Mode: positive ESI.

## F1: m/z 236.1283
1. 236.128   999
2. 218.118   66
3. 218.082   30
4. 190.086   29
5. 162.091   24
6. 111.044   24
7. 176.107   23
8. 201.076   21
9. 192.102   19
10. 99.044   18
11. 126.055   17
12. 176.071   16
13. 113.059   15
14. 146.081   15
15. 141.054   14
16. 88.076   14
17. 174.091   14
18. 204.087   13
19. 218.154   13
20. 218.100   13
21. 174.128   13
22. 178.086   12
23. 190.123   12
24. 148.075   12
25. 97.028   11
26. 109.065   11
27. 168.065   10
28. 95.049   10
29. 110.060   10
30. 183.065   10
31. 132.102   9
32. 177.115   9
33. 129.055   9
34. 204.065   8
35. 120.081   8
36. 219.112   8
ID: Composition C13H18NO3+; not identified further. Confidence 0.99. Retention 1.2 min.
Annotated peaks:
m/z 88.076 C4H10NO+
m/z 95.049 C6H7O+
m/z 97.028 C5H5O2+
m/z 99.044 C5H7O2+
m/z 109.065 C7H9O+
m/z 110.060 C6H8NO+
m/z 111.044 C6H7O2+
m/z 113.059 C6H9O2+
m/z 120.081 C8H10N+
m/z 126.055 C6H8NO2+
m/z 129.055 C6H9O3+
m/z 132.102 C6H14NO2+
m/z 141.054 C7H9O3+ (loss of C6H9N)
m/z 146.081 C6H12NO3+ (loss of C7H6)
m/z 148.075 C9H10NO+ (loss of C4H8O2)
m/z 162.091 C10H12NO+ (loss of C3H6O2)
m/z 168.065 C8H10NO3+ (loss of C5H8)
m/z 174.091 C11H12NO+ (loss of C2H6O2)
m/z 174.128 C12H16N+ (loss of CH2O3)
m/z 176.071 C10H10NO2+ (loss of C3H8O)
m/z 176.107 C11H14NO+ (loss of C2H4O2)
m/z 177.115 C11H15NO+•
m/z 178.086 C10H12NO2+ (loss of C3H6O)
m/z 190.086 C11H12NO2+ (loss of C2H6O)
m/z 190.123 C12H16NO+ (loss of CH2O2)
m/z 192.102 C11H14NO2+ (loss of C2H4O)
m/z 218.118 C13H16NO2+ (loss of H2O)
m/z 236.128 C13H18NO3+ precursor

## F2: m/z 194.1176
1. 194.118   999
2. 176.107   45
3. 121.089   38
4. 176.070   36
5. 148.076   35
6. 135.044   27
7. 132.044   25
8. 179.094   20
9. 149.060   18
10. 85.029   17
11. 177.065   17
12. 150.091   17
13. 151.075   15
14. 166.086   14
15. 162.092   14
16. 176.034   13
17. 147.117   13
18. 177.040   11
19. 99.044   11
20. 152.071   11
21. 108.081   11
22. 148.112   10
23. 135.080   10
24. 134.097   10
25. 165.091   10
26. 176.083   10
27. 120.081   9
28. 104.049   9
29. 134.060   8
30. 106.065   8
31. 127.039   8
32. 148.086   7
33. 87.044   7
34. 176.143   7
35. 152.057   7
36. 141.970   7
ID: Composition C11H16NO2+; not identified further. Confidence 1.00. Retention 1.2 min.
Annotated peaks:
m/z 85.029 C4H5O2+
m/z 87.044 C4H7O2+
m/z 99.044 C5H7O2+ (loss of C6H9N)
m/z 104.049 C7H6N+ (loss of C4H10O2)
m/z 106.065 C7H8N+ (loss of C4H8O2)
m/z 108.081 C7H10N+ (loss of C4H6O2)
m/z 120.081 C8H10N+ (loss of C3H6O2)
m/z 121.089 C8H11N+•
m/z 132.044 C8H6NO+ (loss of C3H10O)
m/z 134.060 C8H8NO+ (loss of C3H8O)
m/z 134.097 C9H12N+ (loss of C2H4O2)
m/z 135.044 C8H7O2+ (loss of C3H9N)
m/z 135.080 C9H11O+ (loss of C2H5NO)
m/z 148.076 C9H10NO+ (loss of C2H6O)
m/z 148.112 C10H14N+ (loss of CH2O2)
m/z 149.060 C9H9O2+ (loss of C2H7N)
m/z 150.091 C9H12NO+ (loss of C2H4O)
m/z 151.075 C9H11O2+ (loss of C2H5N)
m/z 152.071 C8H10NO2+ (loss of C3H6)
m/z 162.092 C10H12NO+ (loss of CH4O)
m/z 165.091 C10H13O2+ (loss of CH3N)
m/z 166.086 C9H12NO2+ (loss of C2H4)
m/z 176.083 C11H12O2+•
m/z 176.107 C11H14NO+ (loss of H2O)
m/z 179.094 C10H13NO2+•
m/z 194.118 C11H16NO2+ precursor

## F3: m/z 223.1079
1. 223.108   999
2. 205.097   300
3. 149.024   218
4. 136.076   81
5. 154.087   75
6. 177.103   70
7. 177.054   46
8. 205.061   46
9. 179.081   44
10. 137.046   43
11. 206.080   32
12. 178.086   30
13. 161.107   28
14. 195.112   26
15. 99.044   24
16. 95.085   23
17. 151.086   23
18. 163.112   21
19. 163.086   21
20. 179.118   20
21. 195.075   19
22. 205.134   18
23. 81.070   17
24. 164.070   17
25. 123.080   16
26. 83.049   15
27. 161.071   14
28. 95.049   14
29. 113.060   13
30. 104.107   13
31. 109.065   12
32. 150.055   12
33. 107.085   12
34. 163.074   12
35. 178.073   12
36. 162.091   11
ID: Composition C11H15N2O3+; not identified further. Confidence 1.00. Retention 1.1 min.
Annotated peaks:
m/z 81.070 C6H9+
m/z 83.049 C5H7O+
m/z 95.049 C6H7O+
m/z 95.085 C7H11+
m/z 99.044 C5H7O2+
m/z 107.085 C8H11+
m/z 109.065 C7H9O+
m/z 113.060 C6H9O2+
m/z 123.080 C8H11O+
m/z 136.076 C8H10NO+ (loss of C3H5NO2)
m/z 149.024 C8H5O3+ (loss of C3H10N2)
m/z 150.055 C8H8NO2+ (loss of C3H7NO)
m/z 151.086 C8H11N2O+ (loss of C3H4O2)
m/z 154.087 C8H12NO2+ (loss of C3H3NO)
m/z 161.071 C9H9N2O+ (loss of C2H6O2)
m/z 161.107 C10H13N2+ (loss of CH2O3)
m/z 163.086 C9H11N2O+ (loss of C2H4O2)
m/z 164.070 C9H10NO2+ (loss of C2H5NO)
m/z 177.054 C10H9O3+ (loss of CH6N2)
m/z 177.103 C10H13N2O+ (loss of CH2O2)
m/z 178.086 C10H12NO2+ (loss of CH3NO)
m/z 179.081 C9H11N2O2+ (loss of C2H4O)
m/z 179.118 C10H15N2O+ (loss of CO2)
m/z 205.097 C11H13N2O2+ (loss of H2O)
m/z 223.108 C11H15N2O3+ precursor

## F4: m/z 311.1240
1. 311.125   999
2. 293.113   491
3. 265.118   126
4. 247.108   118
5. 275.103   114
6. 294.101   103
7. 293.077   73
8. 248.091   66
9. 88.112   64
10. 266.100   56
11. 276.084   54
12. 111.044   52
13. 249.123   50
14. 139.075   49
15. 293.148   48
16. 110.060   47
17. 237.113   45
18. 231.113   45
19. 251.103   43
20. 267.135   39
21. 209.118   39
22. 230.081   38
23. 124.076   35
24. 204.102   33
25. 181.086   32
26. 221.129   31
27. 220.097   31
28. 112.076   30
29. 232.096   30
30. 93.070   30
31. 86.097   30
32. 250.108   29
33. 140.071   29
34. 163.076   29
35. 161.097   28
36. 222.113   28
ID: C14H19N2O6+; most likely C14H18N2O6 as [M+H]+. No structure assigned. Confidence 0.86. Retention 1.1 min.
Annotated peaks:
m/z 86.097 C5H12N+
m/z 88.112 C5H14N+
m/z 93.070 C7H9+
m/z 110.060 C6H8NO+
m/z 111.044 C6H7O2+
m/z 112.076 C6H10NO+
m/z 124.076 C7H10NO+
m/z 139.075 C8H11O2+
m/z 140.071 C7H10NO2+
m/z 161.097 C11H13O+
m/z 163.076 C10H11O2+
m/z 181.086 C10H13O3+
m/z 204.102 C12H14NO2+
m/z 209.118 C12H17O3+
m/z 220.097 C12H14NO3+ (loss of C2H5NO3)
m/z 221.129 C12H17N2O2+ (loss of C2H2O4)
m/z 222.113 C12H16NO3+ (loss of C2H3NO3)
m/z 230.081 C13H12NO3+ (loss of CH7NO3)
m/z 231.113 C13H15N2O2+ (loss of CH4O4)
m/z 237.113 C13H17O4+ (loss of CH2N2O2)
m/z 247.108 C13H15N2O3+ (loss of CH2O2 + H2O)
m/z 249.123 C13H17N2O3+ (loss of CH2O3)
m/z 250.108 C13H16NO4+ (loss of CH3NO2)
m/z 251.103 C12H15N2O4+ (loss of C2H4O2)
m/z 265.118 C13H17N2O4+ (loss of CH2O2)
m/z 267.135 C13H19N2O4+ (loss of CO2)
m/z 275.103 C14H15N2O4+ (loss of 2 H2O)
m/z 293.113 C14H17N2O5+ (loss of H2O)
m/z 311.125 C14H19N2O6+ precursor

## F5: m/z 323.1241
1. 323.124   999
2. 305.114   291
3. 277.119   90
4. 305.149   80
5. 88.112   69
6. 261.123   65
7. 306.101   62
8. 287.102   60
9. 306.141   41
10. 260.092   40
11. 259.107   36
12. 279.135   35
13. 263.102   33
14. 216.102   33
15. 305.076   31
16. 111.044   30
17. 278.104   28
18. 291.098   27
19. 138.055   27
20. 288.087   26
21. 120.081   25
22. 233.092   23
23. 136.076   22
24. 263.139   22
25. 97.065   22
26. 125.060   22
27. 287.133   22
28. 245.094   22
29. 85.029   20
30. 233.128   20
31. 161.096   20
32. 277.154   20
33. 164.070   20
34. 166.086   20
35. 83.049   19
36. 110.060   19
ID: Composition C15H19N2O6+; not identified further. Confidence 1.00. Retention 1.1 min.
Annotated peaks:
m/z 83.049 C5H7O+
m/z 85.029 C4H5O2+
m/z 88.112 C5H14N+
m/z 97.065 C6H9O+
m/z 110.060 C6H8NO+
m/z 111.044 C6H7O2+
m/z 120.081 C8H10N+
m/z 125.060 C7H9O2+
m/z 136.076 C8H10NO+
m/z 138.055 C7H8NO2+
m/z 161.096 C11H13O+
m/z 164.070 C9H10NO2+
m/z 166.086 C9H12NO2+
m/z 216.102 C13H14NO2+
m/z 233.092 C12H13N2O3+ (loss of C3H6O3)
m/z 233.128 C13H17N2O2+ (loss of C2H2O4)
m/z 259.107 C14H15N2O3+ (loss of CH2O2 + H2O)
m/z 260.092 C14H14NO4+ (loss of CH5NO2)
m/z 261.123 C14H17N2O3+ (loss of CH2O3)
m/z 263.102 C13H15N2O4+ (loss of C2H4O2)
m/z 277.119 C14H17N2O4+ (loss of CH2O2)
m/z 279.135 C14H19N2O4+ (loss of CO2)
m/z 287.102 C15H15N2O4+ (loss of 2 H2O)
m/z 288.087 C15H14NO5+ (loss of H2O + NH3)
m/z 291.098 C14H15N2O5+ (loss of CH4O)
m/z 305.114 C15H17N2O5+ (loss of H2O)
m/z 323.124 C15H19N2O6+ precursor

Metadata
Source given for the study: Ocean Environmental Samples
Mass spectrometer: Q Exactive
Method: Q Exactive
Title: 220420 EcoHABMBARI0421 EnvMetabOrbi
Keywords: Ocean
